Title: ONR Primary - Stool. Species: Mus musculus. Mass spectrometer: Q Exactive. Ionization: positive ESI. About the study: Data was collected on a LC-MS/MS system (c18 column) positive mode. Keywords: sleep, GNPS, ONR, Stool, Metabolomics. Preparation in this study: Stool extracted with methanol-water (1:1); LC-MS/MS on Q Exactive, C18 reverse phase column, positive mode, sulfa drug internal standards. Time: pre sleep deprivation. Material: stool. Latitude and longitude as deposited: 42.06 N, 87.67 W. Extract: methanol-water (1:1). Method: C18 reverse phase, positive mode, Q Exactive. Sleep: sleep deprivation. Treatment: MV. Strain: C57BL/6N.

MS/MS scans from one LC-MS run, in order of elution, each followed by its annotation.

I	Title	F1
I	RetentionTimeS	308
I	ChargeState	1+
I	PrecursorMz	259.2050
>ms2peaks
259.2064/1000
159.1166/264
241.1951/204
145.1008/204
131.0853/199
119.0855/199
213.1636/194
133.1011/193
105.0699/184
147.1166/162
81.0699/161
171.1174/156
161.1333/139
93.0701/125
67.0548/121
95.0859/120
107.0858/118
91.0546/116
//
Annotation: Composition C18H27O+; not identified further. Likely class: Fatty Acyls. Confidence 1.00.
Peak assignments: m/z 67.0548 C5H7+ | m/z 81.0699 C6H9+ | m/z 91.0546 C7H7+ | m/z 93.0701 C7H9+ | m/z 95.0859 C7H11+ | m/z 105.0699 C8H9+ | m/z 107.0858 C8H11+ | m/z 119.0855 C9H11+ | m/z 131.0853 C10H11+ | m/z 133.1011 C10H13+ | m/z 145.1008 C11H13+ | m/z 147.1166 C11H15+ | m/z 159.1166 C12H15+ | m/z 161.1333 C12H17+ (loss of C6H10O) | m/z 171.1174 C13H15+ (loss of C5H12O) | m/z 213.1636 C16H21+ (loss of C2H6O) | m/z 241.1951 C18H25+ (loss of H2O) | m/z 259.2064 precursor

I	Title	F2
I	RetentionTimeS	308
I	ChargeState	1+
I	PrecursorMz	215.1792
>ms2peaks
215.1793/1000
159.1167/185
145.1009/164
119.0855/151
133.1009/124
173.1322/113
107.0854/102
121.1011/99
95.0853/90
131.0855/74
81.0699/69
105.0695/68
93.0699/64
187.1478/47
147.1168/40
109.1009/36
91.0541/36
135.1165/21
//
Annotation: Composition C16H23+; not identified further. Confidence 1.00.
Peak assignments: m/z 81.0699 C6H9+ | m/z 91.0541 C7H7+ | m/z 93.0699 C7H9+ | m/z 95.0853 C7H11+ | m/z 105.0695 C8H9+ | m/z 107.0854 C8H11+ | m/z 109.1009 C8H13+ | m/z 119.0855 C9H11+ (loss of C7H12) | m/z 121.1011 C9H13+ (loss of C7H10) | m/z 131.0855 C10H11+ (loss of C6H12) | m/z 133.1009 C10H13+ (loss of C6H10) | m/z 135.1165 C10H15+ (loss of C6H8) | m/z 145.1009 C11H13+ (loss of C5H10) | m/z 147.1168 C11H15+ (loss of C5H8) | m/z 159.1167 C12H15+ (loss of C4H8) | m/z 173.1322 C13H17+ (loss of C3H6) | m/z 187.1478 C14H19+ (loss of C2H4) | m/z 215.1793 precursor

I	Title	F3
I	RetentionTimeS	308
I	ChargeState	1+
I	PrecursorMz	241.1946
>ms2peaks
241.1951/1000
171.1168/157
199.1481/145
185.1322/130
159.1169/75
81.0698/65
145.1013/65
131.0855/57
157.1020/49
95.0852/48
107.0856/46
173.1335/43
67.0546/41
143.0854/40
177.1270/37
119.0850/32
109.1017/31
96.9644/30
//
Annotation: Composition C18H25+; not identified further. Confidence 1.00.
Peak assignments: m/z 67.0546 C5H7+ | m/z 81.0698 C6H9+ | m/z 95.0852 C7H11+ | m/z 107.0856 C8H11+ | m/z 109.1017 C8H13+ | m/z 119.0850 C9H11+ | m/z 131.0855 C10H11+ | m/z 143.0854 C11H11+ (loss of C7H14) | m/z 145.1013 C11H13+ (loss of C7H12) | m/z 157.1020 C12H13+ (loss of C6H12) | m/z 159.1169 C12H15+ (loss of C6H10) | m/z 171.1168 C13H15+ (loss of C5H10) | m/z 185.1322 C14H17+ (loss of C4H8) | m/z 199.1481 C15H19+ (loss of C3H6) | m/z 241.1951 precursor

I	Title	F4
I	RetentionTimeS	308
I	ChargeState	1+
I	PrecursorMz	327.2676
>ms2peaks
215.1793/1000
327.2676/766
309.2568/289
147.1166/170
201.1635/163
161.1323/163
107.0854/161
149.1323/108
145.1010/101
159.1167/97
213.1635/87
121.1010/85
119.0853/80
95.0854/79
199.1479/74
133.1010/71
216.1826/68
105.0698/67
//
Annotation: Composition C23H35O+; not identified further. Likely class: Steroids and steroid derivatives. Confidence 1.00.
Structure candidates for C23H34O [M+H]+, most likely first: C=C1C=CCC23CCC4C(CCC5CC(O)CCC54C)C2CCC13 (7%) | C#CC(C)C1CCC2C3CC=C4CC(O)CCC4(C)C3CCC12C (6%) | CC1CC(O)CC2CCC3=C4CCC5CCCCC5C4=CCC3C12 (3%) | other (84%)
Peak assignments: m/z 95.0854 C7H11+ | m/z 105.0698 C8H9+ | m/z 107.0854 C8H11+ | m/z 119.0853 C9H11+ | m/z 121.1010 C9H13+ | m/z 133.1010 C10H13+ | m/z 145.1010 C11H13+ | m/z 147.1166 C11H15+ | m/z 149.1323 C11H17+ | m/z 159.1167 C12H15+ | m/z 161.1323 C12H17+ | m/z 199.1479 C15H19+ | m/z 201.1635 C15H21+ | m/z 213.1635 C16H21+ | m/z 215.1793 C16H23+ | m/z 309.2568 C23H33+ (loss of H2O) | m/z 327.2676 precursor

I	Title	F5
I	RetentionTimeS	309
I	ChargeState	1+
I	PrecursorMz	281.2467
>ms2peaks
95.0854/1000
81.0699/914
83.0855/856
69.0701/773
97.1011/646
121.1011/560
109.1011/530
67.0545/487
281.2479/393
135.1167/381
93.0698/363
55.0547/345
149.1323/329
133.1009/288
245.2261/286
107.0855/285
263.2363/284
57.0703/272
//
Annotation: Composition C18H33O2+; not identified further. Likely class: Fatty Acyls. Confidence 1.00.
Peak assignments: m/z 55.0547 C4H7+ | m/z 57.0703 C4H9+ | m/z 67.0545 C5H7+ | m/z 69.0701 C5H9+ | m/z 81.0699 C6H9+ | m/z 83.0855 C6H11+ | m/z 93.0698 C7H9+ | m/z 95.0854 C7H11+ | m/z 97.1011 C7H13+ | m/z 107.0855 C8H11+ | m/z 109.1011 C8H13+ | m/z 121.1011 C9H13+ | m/z 133.1009 C10H13+ | m/z 135.1167 C10H15+ | m/z 149.1323 C11H17+ | m/z 245.2261 C18H29+ (loss of 2 H2O) | m/z 263.2363 C18H31O+ (loss of H2O) | m/z 281.2479 precursor

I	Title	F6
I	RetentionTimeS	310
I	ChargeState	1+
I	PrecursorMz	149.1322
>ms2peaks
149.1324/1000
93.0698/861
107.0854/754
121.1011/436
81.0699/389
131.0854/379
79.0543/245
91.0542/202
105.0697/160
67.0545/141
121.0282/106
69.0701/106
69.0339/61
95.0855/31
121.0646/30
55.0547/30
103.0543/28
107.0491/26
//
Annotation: Composition C11H17+; not identified further. Confidence 1.00. May be an in-source fragment of F5.
Peak assignments: m/z 67.0545 C5H7+ (loss of C6H10) | m/z 69.0701 C5H9+ (loss of C6H8) | m/z 79.0543 C6H7+ (loss of C5H10) | m/z 81.0699 C6H9+ (loss of C5H8) | m/z 91.0542 C7H7+ (loss of C4H10) | m/z 93.0698 C7H9+ (loss of C4H8) | m/z 105.0697 C8H9+ (loss of C3H8) | m/z 107.0854 C8H11+ (loss of C3H6) | m/z 121.1011 C9H13+ (loss of C2H4) | m/z 149.1324 precursor

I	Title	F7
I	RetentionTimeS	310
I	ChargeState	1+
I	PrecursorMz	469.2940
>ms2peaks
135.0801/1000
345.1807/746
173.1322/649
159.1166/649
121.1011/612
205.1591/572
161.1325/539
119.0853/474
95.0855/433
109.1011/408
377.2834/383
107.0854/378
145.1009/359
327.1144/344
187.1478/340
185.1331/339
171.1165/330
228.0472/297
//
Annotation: Composition C29H41O5+; not identified further. Confidence 0.92.
Peak assignments: m/z 95.0855 C7H11+ | m/z 107.0854 C8H11+ | m/z 109.1011 C8H13+ | m/z 119.0853 C9H11+ | m/z 121.1011 C9H13+ | m/z 135.0801 C9H11O+ | m/z 145.1009 C11H13+ | m/z 159.1166 C12H15+ | m/z 161.1325 C12H17+ | m/z 171.1165 C13H15+ | m/z 173.1322 C13H17+ | m/z 185.1331 C14H17+ | m/z 187.1478 C14H19+ | m/z 205.1591 C14H21O+ | m/z 377.2834 C27H37O+ (loss of C2H4O4)

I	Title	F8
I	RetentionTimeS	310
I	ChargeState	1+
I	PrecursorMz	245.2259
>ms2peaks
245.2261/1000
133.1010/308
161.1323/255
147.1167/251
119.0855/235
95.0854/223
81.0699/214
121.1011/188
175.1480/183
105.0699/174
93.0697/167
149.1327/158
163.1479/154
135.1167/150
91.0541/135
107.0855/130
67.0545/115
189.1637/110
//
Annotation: Composition C18H29+; not identified further. Confidence 1.00. May be an in-source fragment of F5.
Peak assignments: m/z 67.0545 C5H7+ | m/z 81.0699 C6H9+ | m/z 91.0541 C7H7+ | m/z 93.0697 C7H9+ | m/z 95.0854 C7H11+ | m/z 105.0699 C8H9+ | m/z 107.0855 C8H11+ | m/z 119.0855 C9H11+ | m/z 121.1011 C9H13+ | m/z 133.1010 C10H13+ | m/z 135.1167 C10H15+ | m/z 147.1167 C11H15+ (loss of C7H14) | m/z 149.1327 C11H17+ (loss of C7H12) | m/z 161.1323 C12H17+ (loss of C6H12) | m/z 163.1479 C12H19+ (loss of C6H10) | m/z 175.1480 C13H19+ (loss of C5H10) | m/z 189.1637 C14H21+ (loss of C4H8) | m/z 245.2261 precursor

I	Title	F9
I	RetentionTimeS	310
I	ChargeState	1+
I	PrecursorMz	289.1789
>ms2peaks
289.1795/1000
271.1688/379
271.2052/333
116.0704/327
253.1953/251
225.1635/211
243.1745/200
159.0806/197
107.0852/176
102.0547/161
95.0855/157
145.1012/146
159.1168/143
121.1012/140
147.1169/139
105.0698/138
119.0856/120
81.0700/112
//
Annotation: Composition C18H25O3+; not identified further. Confidence 0.98.
Peak assignments: m/z 81.0700 C6H9+ | m/z 95.0855 C7H11+ | m/z 105.0698 C8H9+ | m/z 107.0852 C8H11+ | m/z 119.0856 C9H11+ | m/z 121.1012 C9H13+ | m/z 145.1012 C11H13+ | m/z 147.1169 C11H15+ | m/z 159.0806 C11H11O+ | m/z 159.1168 C12H15+ | m/z 225.1635 C17H21+ (loss of CH2O2 + H2O) | m/z 243.1745 C17H23O+ (loss of CH2O2) | m/z 271.1688 C18H23O2+ (loss of H2O) | m/z 289.1795 precursor

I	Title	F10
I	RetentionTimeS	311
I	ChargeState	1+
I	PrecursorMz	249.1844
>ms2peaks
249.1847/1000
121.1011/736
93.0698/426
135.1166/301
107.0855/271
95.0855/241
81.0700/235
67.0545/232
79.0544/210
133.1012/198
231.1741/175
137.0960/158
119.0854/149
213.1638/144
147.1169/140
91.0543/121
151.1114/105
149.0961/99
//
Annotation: Composition C16H25O2+; not identified further. Confidence 1.00.
Peak assignments: m/z 67.0545 C5H7+ | m/z 79.0544 C6H7+ | m/z 81.0700 C6H9+ | m/z 91.0543 C7H7+ | m/z 93.0698 C7H9+ | m/z 95.0855 C7H11+ | m/z 107.0855 C8H11+ | m/z 119.0854 C9H11+ | m/z 121.1011 C9H13+ | m/z 133.1012 C10H13+ | m/z 135.1166 C10H15+ | m/z 137.0960 C9H13O+ | m/z 147.1169 C11H15+ | m/z 149.0961 C10H13O+ | m/z 151.1114 C10H15O+ (loss of C6H10O) | m/z 213.1638 C16H21+ (loss of 2 H2O) | m/z 231.1741 C16H23O+ (loss of H2O) | m/z 249.1847 precursor

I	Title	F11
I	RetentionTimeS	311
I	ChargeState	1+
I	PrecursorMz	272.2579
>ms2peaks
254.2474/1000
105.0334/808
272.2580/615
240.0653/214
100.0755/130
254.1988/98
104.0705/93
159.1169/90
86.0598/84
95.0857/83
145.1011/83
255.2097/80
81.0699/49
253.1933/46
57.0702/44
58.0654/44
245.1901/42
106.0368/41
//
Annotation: Ion C16H34NO2+, likely [M+H]+ of C16H33NO2; structure open. Confidence 0.85.
Peak assignments: m/z 57.0702 C4H9+ | m/z 58.0654 C3H8N+ | m/z 81.0699 C6H9+ | m/z 86.0598 C4H8NO+ | m/z 95.0857 C7H11+ | m/z 100.0755 C5H10NO+ | m/z 104.0705 C4H10NO2+ | m/z 254.2474 C16H32NO+ (loss of H2O) | m/z 272.2580 precursor

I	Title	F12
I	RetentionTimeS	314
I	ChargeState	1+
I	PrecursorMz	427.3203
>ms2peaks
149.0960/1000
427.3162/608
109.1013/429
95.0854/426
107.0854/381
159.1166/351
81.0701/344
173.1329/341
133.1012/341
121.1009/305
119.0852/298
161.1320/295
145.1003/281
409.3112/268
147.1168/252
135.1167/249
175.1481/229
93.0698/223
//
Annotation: Unassigned.

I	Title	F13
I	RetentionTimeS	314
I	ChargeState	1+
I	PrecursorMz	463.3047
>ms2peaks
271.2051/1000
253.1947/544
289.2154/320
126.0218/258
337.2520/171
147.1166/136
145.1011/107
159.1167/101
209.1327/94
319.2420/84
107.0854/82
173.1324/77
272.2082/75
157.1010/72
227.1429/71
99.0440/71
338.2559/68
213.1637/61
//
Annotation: Ion C27H43O6+, likely [M+H]+ of C27H42O6; structure open. Confidence 0.99.
Peak assignments: m/z 99.0440 C5H7O2+ | m/z 107.0854 C8H11+ | m/z 145.1011 C11H13+ | m/z 147.1166 C11H15+ | m/z 157.1010 C12H13+ | m/z 159.1167 C12H15+ | m/z 173.1324 C13H17+ | m/z 209.1327 C16H17+ | m/z 213.1637 C16H21+ | m/z 227.1429 C16H19O+ | m/z 253.1947 C19H25+ | m/z 271.2051 C19H27O+ | m/z 289.2154 C19H29O2+ | m/z 319.2420 C24H31+ | m/z 337.2520 C24H33O+

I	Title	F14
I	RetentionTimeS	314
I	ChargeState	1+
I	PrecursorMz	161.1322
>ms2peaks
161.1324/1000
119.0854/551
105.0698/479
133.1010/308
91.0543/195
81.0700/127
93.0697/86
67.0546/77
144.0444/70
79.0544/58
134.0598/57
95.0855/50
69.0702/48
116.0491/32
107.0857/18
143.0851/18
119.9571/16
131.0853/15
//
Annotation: Composition C12H17+; not identified further. Confidence 0.99.
Peak assignments: m/z 67.0546 C5H7+ (loss of C7H10) | m/z 69.0702 C5H9+ (loss of C7H8) | m/z 79.0544 C6H7+ (loss of C6H10) | m/z 81.0700 C6H9+ (loss of C6H8) | m/z 91.0543 C7H7+ (loss of C5H10) | m/z 93.0697 C7H9+ (loss of C5H8) | m/z 95.0855 C7H11+ (loss of C5H6) | m/z 105.0698 C8H9+ (loss of C4H8) | m/z 119.0854 C9H11+ (loss of C3H6) | m/z 133.1010 C10H13+ (loss of C2H4) | m/z 161.1324 precursor

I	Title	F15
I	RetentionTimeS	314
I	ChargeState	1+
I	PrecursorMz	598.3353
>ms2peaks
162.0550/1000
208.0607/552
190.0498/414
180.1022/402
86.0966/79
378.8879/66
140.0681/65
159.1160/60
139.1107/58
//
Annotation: No annotation.

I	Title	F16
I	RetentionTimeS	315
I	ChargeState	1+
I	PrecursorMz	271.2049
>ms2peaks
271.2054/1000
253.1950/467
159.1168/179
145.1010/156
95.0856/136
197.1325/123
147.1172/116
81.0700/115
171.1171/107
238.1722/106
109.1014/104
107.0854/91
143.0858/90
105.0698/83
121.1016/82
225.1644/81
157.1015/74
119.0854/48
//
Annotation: Composition C19H27O+; not identified further. Likely class: Steroids and steroid derivatives. Confidence 1.00. Co-elutes with F13, which gives this ion as a fragment: possibly formed in the source.
Peak assignments: m/z 81.0700 C6H9+ | m/z 95.0856 C7H11+ | m/z 105.0698 C8H9+ | m/z 107.0854 C8H11+ | m/z 109.1014 C8H13+ | m/z 119.0854 C9H11+ | m/z 121.1016 C9H13+ | m/z 143.0858 C11H11+ | m/z 145.1010 C11H13+ | m/z 147.1172 C11H15+ | m/z 157.1015 C12H13+ | m/z 159.1168 C12H15+ | m/z 171.1171 C13H15+ | m/z 197.1325 C15H17+ (loss of C4H10O) | m/z 225.1644 C17H21+ (loss of C2H6O) | m/z 238.1722 C18H22+• | m/z 253.1950 C19H25+ (loss of H2O) | m/z 271.2054 precursor

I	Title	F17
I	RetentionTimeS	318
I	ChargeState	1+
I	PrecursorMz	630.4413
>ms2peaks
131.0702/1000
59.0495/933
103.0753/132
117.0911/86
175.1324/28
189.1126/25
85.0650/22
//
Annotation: Ion C30H64NO12+, likely [M+NH4]+ of C30H60O12; structure open. Confidence 0.96.
Structure candidates for C30H60O12 [M+NH4]+, most likely first: CC(O)COC(C)COC(C)COC(C)COC(C)COC(C)COC(C)COC(C)COC(C)COC(C)C(=O)O (in silico) (11%) | CC(O)COC(C)COC(C)COC(C)COC(C)COC(C)COC(C)COC(C)COC(C)COCCC(=O)O (4%) | other (85%)
Peak assignments: m/z 59.0495 C3H7O+ | m/z 103.0753 C5H11O2+ | m/z 117.0911 C6H13O2+ | m/z 131.0702 C6H11O3+

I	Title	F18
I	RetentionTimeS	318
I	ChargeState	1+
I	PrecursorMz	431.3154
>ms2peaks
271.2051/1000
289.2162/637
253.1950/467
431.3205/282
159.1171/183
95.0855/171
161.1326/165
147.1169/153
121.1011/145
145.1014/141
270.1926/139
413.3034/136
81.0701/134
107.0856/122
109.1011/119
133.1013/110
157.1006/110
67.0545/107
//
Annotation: Ion C27H43O4+, likely [M+H]+ of C27H42O4; structure open. Confidence 0.90.
Structure candidates for C27H42O4 [M+H]+, most likely first: 1beta-Hydroxycrabbogenin, C=C1CCC2(OC1)OC1CC3C4CCC5CC(O)CC(O)C5(C)C4CCC3(C)C1C2C (13%) | other (87%)
Peak assignments: m/z 67.0545 C5H7+ | m/z 81.0701 C6H9+ | m/z 95.0855 C7H11+ | m/z 107.0856 C8H11+ | m/z 109.1011 C8H13+ | m/z 121.1011 C9H13+ | m/z 133.1013 C10H13+ | m/z 145.1014 C11H13+ | m/z 147.1169 C11H15+ | m/z 157.1006 C12H13+ | m/z 159.1171 C12H15+ | m/z 161.1326 C12H17+ | m/z 253.1950 C19H25+ | m/z 271.2051 C19H27O+ | m/z 289.2162 C19H29O2+ | m/z 413.3034 C27H41O3+ (loss of H2O) | m/z 431.3205 precursor

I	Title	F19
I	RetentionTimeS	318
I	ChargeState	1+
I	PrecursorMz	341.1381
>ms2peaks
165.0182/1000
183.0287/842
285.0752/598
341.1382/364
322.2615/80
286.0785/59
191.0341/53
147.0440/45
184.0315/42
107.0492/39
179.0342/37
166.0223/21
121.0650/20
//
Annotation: Tentative: 8-Prenylnaringenin (C20H20O5, [M+H]+), CC(C)=CCc1c(O)cc(O)c2c1OC(c1ccc(O)cc1)CC2=O, or a close isomer. The spectrum does not separate it from 6-Prenylnaringenin (CC(C)=CCc1c(O)cc2c(c1O)C(=O)CC(c1ccc(O)cc1)O2). Class: Phenylpropanoids and polyketides > Flavonoids.
Peak assignments: m/z 107.0492 C7H7O+ | m/z 121.0650 C8H9O+ | m/z 147.0440 C9H7O2+ | m/z 165.0182 C8H5O4+ | m/z 179.0342 C9H7O4+ | m/z 183.0287 C8H7O5+ | m/z 191.0341 C10H7O4+ | m/z 285.0752 C16H13O5+ (loss of C4H8) | m/z 341.1382 precursor

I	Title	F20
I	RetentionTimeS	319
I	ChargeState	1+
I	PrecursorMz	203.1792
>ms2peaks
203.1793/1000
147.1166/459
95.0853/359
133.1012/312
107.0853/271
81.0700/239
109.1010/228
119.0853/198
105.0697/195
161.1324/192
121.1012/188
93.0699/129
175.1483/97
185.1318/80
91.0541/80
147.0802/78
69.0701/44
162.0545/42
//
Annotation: Composition C15H23+; not identified further. Confidence 1.00.
Peak assignments: m/z 69.0701 C5H9+ | m/z 81.0700 C6H9+ | m/z 91.0541 C7H7+ | m/z 93.0699 C7H9+ | m/z 95.0853 C7H11+ | m/z 105.0697 C8H9+ (loss of C7H14) | m/z 107.0853 C8H11+ (loss of C7H12) | m/z 109.1010 C8H13+ (loss of C7H10) | m/z 119.0853 C9H11+ (loss of C6H12) | m/z 121.1012 C9H13+ (loss of C6H10) | m/z 133.1012 C10H13+ (loss of C5H10) | m/z 147.1166 C11H15+ (loss of C4H8) | m/z 161.1324 C12H17+ (loss of C3H6) | m/z 175.1483 C13H19+ (loss of C2H4) | m/z 203.1793 precursor

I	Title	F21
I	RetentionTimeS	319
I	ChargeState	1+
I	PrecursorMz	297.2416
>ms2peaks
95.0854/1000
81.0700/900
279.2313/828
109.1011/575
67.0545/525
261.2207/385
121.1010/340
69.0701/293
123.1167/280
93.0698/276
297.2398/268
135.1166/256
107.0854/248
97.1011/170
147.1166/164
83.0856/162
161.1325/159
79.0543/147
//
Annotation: Composition C18H33O3+; not identified further. Confidence 1.00.
Peak assignments: m/z 67.0545 C5H7+ | m/z 69.0701 C5H9+ | m/z 79.0543 C6H7+ | m/z 81.0700 C6H9+ | m/z 83.0856 C6H11+ | m/z 93.0698 C7H9+ | m/z 95.0854 C7H11+ | m/z 97.1011 C7H13+ | m/z 107.0854 C8H11+ | m/z 109.1011 C8H13+ | m/z 121.1010 C9H13+ | m/z 123.1167 C9H15+ | m/z 135.1166 C10H15+ | m/z 147.1166 C11H15+ | m/z 161.1325 C12H17+ | m/z 261.2207 C18H29O+ (loss of 2 H2O) | m/z 279.2313 C18H31O2+ (loss of H2O) | m/z 297.2398 precursor

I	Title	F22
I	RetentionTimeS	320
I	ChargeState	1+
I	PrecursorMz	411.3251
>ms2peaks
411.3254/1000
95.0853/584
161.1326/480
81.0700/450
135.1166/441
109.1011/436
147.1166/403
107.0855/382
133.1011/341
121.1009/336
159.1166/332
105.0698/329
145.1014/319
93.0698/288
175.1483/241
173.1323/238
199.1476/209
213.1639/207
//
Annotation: Composition C28H43O2+; not identified further. Likely class: Steroids and steroid derivatives. Confidence 1.00.
Peak assignments: m/z 81.0700 C6H9+ | m/z 93.0698 C7H9+ | m/z 95.0853 C7H11+ | m/z 105.0698 C8H9+ | m/z 107.0855 C8H11+ | m/z 109.1011 C8H13+ | m/z 121.1009 C9H13+ | m/z 133.1011 C10H13+ | m/z 135.1166 C10H15+ | m/z 145.1014 C11H13+ | m/z 147.1166 C11H15+ | m/z 159.1166 C12H15+ | m/z 161.1326 C12H17+ | m/z 173.1323 C13H17+ | m/z 175.1483 C13H19+ | m/z 199.1476 C15H19+ | m/z 213.1639 C16H21+ | m/z 411.3254 precursor

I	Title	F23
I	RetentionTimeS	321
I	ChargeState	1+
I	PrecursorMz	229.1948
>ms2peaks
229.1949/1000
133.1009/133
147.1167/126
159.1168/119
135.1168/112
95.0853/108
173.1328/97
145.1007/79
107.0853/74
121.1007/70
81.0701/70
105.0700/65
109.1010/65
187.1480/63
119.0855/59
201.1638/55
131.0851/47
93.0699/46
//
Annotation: Composition C17H25+; not identified further. Confidence 0.99.
Peak assignments: m/z 81.0701 C6H9+ | m/z 93.0699 C7H9+ | m/z 95.0853 C7H11+ | m/z 105.0700 C8H9+ | m/z 107.0853 C8H11+ | m/z 109.1010 C8H13+ | m/z 119.0855 C9H11+ | m/z 121.1007 C9H13+ | m/z 131.0851 C10H11+ (loss of C7H14) | m/z 133.1009 C10H13+ (loss of C7H12) | m/z 135.1168 C10H15+ (loss of C7H10) | m/z 145.1007 C11H13+ (loss of C6H12) | m/z 147.1167 C11H15+ (loss of C6H10) | m/z 159.1168 C12H15+ (loss of C5H10) | m/z 173.1328 C13H17+ (loss of C4H8) | m/z 187.1480 C14H19+ (loss of C3H6) | m/z 201.1638 C15H21+ (loss of C2H4) | m/z 229.1949 precursor

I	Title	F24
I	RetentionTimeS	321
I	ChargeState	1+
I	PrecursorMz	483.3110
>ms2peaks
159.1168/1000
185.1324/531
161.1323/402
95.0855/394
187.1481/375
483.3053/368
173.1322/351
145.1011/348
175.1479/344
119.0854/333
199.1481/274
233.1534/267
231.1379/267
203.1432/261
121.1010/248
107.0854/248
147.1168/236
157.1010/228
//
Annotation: Composition C30H43O5+; not identified further. Confidence 0.99.
Peak assignments: m/z 95.0855 C7H11+ | m/z 107.0854 C8H11+ | m/z 119.0854 C9H11+ | m/z 121.1010 C9H13+ | m/z 145.1011 C11H13+ | m/z 147.1168 C11H15+ | m/z 157.1010 C12H13+ | m/z 159.1168 C12H15+ | m/z 161.1323 C12H17+ | m/z 173.1322 C13H17+ | m/z 175.1479 C13H19+ | m/z 185.1324 C14H17+ | m/z 187.1481 C14H19+ | m/z 199.1481 C15H19+ | m/z 203.1432 C14H19O+ | m/z 231.1379 C15H19O2+ | m/z 233.1534 C15H21O2+ | m/z 483.3053 precursor

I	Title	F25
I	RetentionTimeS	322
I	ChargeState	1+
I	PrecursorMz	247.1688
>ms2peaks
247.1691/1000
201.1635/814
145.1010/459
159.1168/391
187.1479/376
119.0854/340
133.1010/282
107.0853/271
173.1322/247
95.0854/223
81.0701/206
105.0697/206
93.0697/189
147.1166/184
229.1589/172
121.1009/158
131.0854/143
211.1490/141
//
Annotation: Composition C16H23O2+; not identified further. Confidence 1.00.
Peak assignments: m/z 81.0701 C6H9+ | m/z 93.0697 C7H9+ | m/z 95.0854 C7H11+ | m/z 105.0697 C8H9+ | m/z 107.0853 C8H11+ | m/z 119.0854 C9H11+ | m/z 121.1009 C9H13+ | m/z 131.0854 C10H11+ | m/z 133.1010 C10H13+ | m/z 145.1010 C11H13+ | m/z 147.1166 C11H15+ | m/z 159.1168 C12H15+ (loss of C4H8O2) | m/z 173.1322 C13H17+ (loss of C3H6O2) | m/z 187.1479 C14H19+ (loss of C2H4O2) | m/z 201.1635 C15H21+ (loss of CH2O2) | m/z 229.1589 C16H21O+ (loss of H2O) | m/z 247.1691 precursor

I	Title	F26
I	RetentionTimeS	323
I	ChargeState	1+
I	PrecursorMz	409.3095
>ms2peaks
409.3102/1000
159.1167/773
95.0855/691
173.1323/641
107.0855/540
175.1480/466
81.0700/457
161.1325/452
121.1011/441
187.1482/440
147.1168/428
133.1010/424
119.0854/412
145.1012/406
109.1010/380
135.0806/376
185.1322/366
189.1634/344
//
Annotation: Composition C28H41O2+; not identified further. Confidence 0.98.
Peak assignments: m/z 81.0700 C6H9+ | m/z 95.0855 C7H11+ | m/z 107.0855 C8H11+ | m/z 109.1010 C8H13+ | m/z 119.0854 C9H11+ | m/z 121.1011 C9H13+ | m/z 133.1010 C10H13+ | m/z 135.0806 C9H11O+ | m/z 145.1012 C11H13+ | m/z 147.1168 C11H15+ | m/z 159.1167 C12H15+ | m/z 161.1325 C12H17+ | m/z 173.1323 C13H17+ | m/z 175.1480 C13H19+ | m/z 185.1322 C14H17+ | m/z 187.1482 C14H19+ | m/z 189.1634 C14H21+ | m/z 409.3102 precursor

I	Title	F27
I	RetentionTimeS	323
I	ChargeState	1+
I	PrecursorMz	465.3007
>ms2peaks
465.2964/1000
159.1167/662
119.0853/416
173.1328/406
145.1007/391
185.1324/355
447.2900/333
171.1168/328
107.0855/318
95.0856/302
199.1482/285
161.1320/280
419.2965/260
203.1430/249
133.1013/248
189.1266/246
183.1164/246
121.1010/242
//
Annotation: No annotation.

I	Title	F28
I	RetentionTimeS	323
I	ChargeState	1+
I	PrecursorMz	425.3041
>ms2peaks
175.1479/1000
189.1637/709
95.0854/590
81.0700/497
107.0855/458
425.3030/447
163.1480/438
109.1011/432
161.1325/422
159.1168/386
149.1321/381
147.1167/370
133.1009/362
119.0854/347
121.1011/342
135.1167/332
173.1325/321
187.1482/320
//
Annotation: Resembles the [M+H-H2O]+ spectrum of enoxolone (CC1(C(=O)O)CCC2(C)CCC3(C)C(=CC(=O)C4C5(C)CCC(O)C(C)(C)C5CCC43C)C2C1, m/z 453.3363); the precursor differs by -C2H4. (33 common, 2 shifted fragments) Ion formula C28H41O3+. The formula is firmer than the structure.
Peak assignments: m/z 81.0700 C6H9+ | m/z 95.0854 C7H11+ | m/z 107.0855 C8H11+ | m/z 109.1011 C8H13+ | m/z 119.0854 C9H11+ | m/z 121.1011 C9H13+ | m/z 133.1009 C10H13+ | m/z 135.1167 C10H15+ | m/z 147.1167 C11H15+ | m/z 149.1321 C11H17+ | m/z 159.1168 C12H15+ | m/z 161.1325 C12H17+ | m/z 163.1480 C12H19+ | m/z 173.1325 C13H17+ | m/z 175.1479 C13H19+ | m/z 187.1482 C14H19+ | m/z 189.1637 C14H21+ | m/z 425.3030 precursor

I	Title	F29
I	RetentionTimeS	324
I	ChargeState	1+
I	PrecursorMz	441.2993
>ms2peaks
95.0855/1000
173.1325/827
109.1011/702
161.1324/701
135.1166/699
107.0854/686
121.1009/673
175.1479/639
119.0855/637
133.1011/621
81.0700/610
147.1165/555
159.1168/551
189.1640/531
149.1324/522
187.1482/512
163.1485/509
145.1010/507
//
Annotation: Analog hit: Asiatic Acid | CC1CCC2(C(=O)O)CCC3(C)C(=CCC4C5(C)CC(O)C(O)C(C)(CO)C5CCC43C)C2C1C | [M+H-H2O]+ | delta -30.0470 | -C2H6. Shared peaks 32, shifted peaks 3. Ion formula C28H41O4+. Treat the relationship as a lead only.
Peak assignments: m/z 81.0700 C6H9+ | m/z 95.0855 C7H11+ | m/z 107.0854 C8H11+ | m/z 109.1011 C8H13+ | m/z 119.0855 C9H11+ | m/z 121.1009 C9H13+ | m/z 133.1011 C10H13+ | m/z 135.1166 C10H15+ | m/z 145.1010 C11H13+ | m/z 147.1165 C11H15+ | m/z 149.1324 C11H17+ | m/z 159.1168 C12H15+ | m/z 161.1324 C12H17+ | m/z 163.1485 C12H19+ | m/z 173.1325 C13H17+ | m/z 175.1479 C13H19+ | m/z 187.1482 C14H19+ | m/z 189.1640 C14H21+
